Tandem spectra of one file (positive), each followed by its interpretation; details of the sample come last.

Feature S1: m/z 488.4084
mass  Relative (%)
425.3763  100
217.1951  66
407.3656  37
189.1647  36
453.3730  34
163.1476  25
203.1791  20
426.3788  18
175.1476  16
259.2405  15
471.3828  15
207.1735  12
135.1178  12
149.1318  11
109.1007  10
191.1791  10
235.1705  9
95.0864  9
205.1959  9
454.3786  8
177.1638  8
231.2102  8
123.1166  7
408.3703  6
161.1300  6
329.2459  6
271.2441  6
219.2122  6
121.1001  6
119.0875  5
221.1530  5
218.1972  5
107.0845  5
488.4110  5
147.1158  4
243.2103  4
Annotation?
Composition C31H54NO3+; not identified further. (p = 0.96). Eluted at 820 s.
Peaks:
95.0864: C7H11+
107.0845: C8H11+
109.1007: C8H13+
177.1638: C13H21+
189.1647: C14H21+
191.1791: C14H23+
205.1959: C15H25+
207.1735: C14H23O+
217.1951: C16H25+
221.1530: C14H21O2+
231.2102: C17H27+
243.2103: C18H27+
329.2459: C22H33O2+
407.3656: C30H47+
425.3763: C30H49O+
453.3730: C31H49O2+
471.3828: C31H51O3+
488.4110: C31H54NO3+ (precursor)

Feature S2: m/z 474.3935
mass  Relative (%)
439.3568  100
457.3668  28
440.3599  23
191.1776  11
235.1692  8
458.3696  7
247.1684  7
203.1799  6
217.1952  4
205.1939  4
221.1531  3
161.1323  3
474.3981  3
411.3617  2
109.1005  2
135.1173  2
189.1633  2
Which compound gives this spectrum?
Composition C30H52NO3+; not identified further. (p = 1.00). Eluted at 822 s.
Peaks:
235.1692: C15H23O2+
247.1684: C16H23O2+
439.3568: C30H47O2+
457.3668: C30H49O3+
474.3981: C30H52NO3+ (precursor)

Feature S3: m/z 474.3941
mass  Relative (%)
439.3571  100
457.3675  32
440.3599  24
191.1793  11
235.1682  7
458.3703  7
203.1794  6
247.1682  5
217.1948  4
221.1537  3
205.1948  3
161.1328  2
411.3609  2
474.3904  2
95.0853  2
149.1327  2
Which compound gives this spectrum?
Composition C30H52NO3+; not identified further. (p = 1.00). Eluted at 823 s.
Peaks:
191.1793: C14H23+
217.1948: C16H25+
235.1682: C15H23O2+
247.1682: C16H23O2+
439.3571: C30H47O2+
457.3675: C30H49O3+
474.3904: C30H52NO3+ (precursor)

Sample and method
Source given for the study: eudicotyledons
Mass spectrometer: Maxis II q-TOF
Preparation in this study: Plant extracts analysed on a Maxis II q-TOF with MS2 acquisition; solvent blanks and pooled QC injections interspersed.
Data set: Various plant parts
Tags: Euphorbia, LC-MS
